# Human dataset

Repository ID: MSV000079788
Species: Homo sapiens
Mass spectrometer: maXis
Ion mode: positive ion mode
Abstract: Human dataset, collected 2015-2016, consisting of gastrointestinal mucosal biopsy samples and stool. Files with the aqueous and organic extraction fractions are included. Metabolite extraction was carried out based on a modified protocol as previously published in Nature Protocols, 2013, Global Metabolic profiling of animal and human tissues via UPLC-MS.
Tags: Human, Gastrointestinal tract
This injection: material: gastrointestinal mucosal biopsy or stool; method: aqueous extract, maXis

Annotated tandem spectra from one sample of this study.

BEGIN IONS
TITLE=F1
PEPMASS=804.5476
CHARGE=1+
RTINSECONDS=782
184.0723 100 C5H15NO4P+
621.4844 16
804.5499 14 precursor
146.9813 12
622.4838 8
745.4720 8 C43H70O8P+ (loss of C3H9N)
746.4803 7
599.5013 6 C39H67O4+
185.0767 6
623.5089 4
END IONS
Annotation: [M+H]+ of PC 38:7, C46H78NO8P. Confidence 0.92.

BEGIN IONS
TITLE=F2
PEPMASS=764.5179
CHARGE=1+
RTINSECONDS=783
184.0728 100 C5H15NO4P+
623.4998 36
185.0761 29
625.5057 16
125.0017 13
186.0766 12
761.5779 12
624.5049 9
627.5179 8
341.3053 7 C21H41O3+
END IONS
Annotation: The ion is C43H75NO8P+. Confidence 0.99.

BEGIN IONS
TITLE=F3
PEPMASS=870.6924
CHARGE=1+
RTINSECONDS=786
184.0731 100 C5H15NO4P+
870.6864 11 precursor
185.0756 9
685.6054 5 C45H81O4+
687.6198 5
809.6130 3
186.0856 3
352.2837 3
207.9985 3
149.1349 3
END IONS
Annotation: [M+H]+ of PC 42:2, C50H96NO8P (rule-based lipid annotation).

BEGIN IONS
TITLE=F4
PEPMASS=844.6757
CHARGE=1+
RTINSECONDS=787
184.0725 100 C5H15NO4P+
661.6106 10 C43H81O4+
185.0759 8
657.5715 8
844.6699 7 precursor
842.6562 6
780.5588 5
656.5851 5
658.5771 5
659.5924 4
END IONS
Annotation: [M+H]+ of PC 40:1, C48H94NO8P (rule-based lipid annotation).

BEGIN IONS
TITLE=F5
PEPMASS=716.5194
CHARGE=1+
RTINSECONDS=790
575.4993 100 C37H67O4+
576.5035 39
184.0716 32 C5H15NO4P+
264.2661 14 C18H34N+
577.5194 12 C37H69O4+
306.2740 10
109.1002 10 C8H13+
123.1249 8
573.4993 8 C34H70O4P+
50.9641 7
END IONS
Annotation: The ion is C39H75NO8P+. Class: Glycerophospholipids. Confidence 1.00.

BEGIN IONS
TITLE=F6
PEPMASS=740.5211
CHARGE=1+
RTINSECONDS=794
184.0730 100 C5H15NO4P+
601.5190 87 C39H69O4+
599.4979 73 C39H67O4+
600.5051 44 C35H71NO4P+
603.5379 43 C39H71O4+
602.5203 43
313.2696 25
125.0048 24
147.1197 20
186.0813 19
END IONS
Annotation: The ion is C41H75NO8P+. Class: Glycerophospholipids. Confidence 0.95.

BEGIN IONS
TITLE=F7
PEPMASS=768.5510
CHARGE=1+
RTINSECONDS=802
184.0724 100 C5H15NO4P+
627.5307 67 C41H71O4+
341.3017 38 C21H41O3+
625.5184 30
628.5361 28
629.5462 17 C41H73O4+
195.0016 14
626.5240 13
330.2868 12
109.1012 12 C8H13+
END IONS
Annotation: The ion is C43H79NO8P+. Class: Glycerophospholipids. Confidence 0.97.

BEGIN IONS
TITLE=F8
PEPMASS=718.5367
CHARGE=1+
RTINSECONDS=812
577.5173 100 C37H69O4+
184.0739 73
575.4998 52 C37H67O4+
578.5143 37 C36H68NO4+
313.2788 21
576.5040 20
239.2377 17 C16H31O+
579.5233 15
135.1122 14
339.2916 13
END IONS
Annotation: The ion is C39H77NO8P+. Class: Glycerophospholipids. Confidence 0.99.

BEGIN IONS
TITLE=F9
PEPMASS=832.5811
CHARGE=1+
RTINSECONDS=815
184.0724 100
651.5282 35
649.5176 19
832.5783 19 precursor
185.0764 17
207.9963 14 C3H8NNaO6P+
146.9818 10 C2H5NaO4P+
647.5056 9 C43H67O4+
341.2972 9
627.5267 9
END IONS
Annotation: The ion is C46H84NNaO8P+. Class: Glycerophospholipids. This ion alone may not settle the call. Confidence 0.94.

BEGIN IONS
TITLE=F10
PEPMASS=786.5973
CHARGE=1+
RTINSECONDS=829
184.0729 100 C5H15NO4P+
603.5327 11 C39H71O4+
185.0766 10
786.5953 8 precursor
605.5447 4
604.5292 3
784.5800 3
146.9815 2
341.2983 2
186.0765 2
END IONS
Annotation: The ion is C44H85NO8P+. Class: Glycerophospholipids. Confidence 0.98.

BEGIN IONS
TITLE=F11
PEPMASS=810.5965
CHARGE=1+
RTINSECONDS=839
184.0729 100 C5H15NO4P+
627.5312 20 C41H71O4+
808.5754 17
628.5392 15
207.9996 15 C5H7NO6P+
185.0792 13
629.5388 12
810.5970 10 precursor
749.5029 7
341.3041 6 C21H41O3+
END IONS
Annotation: phosphatidylcholine; PC 38:4; C46H84NO8P; [M+H]+.
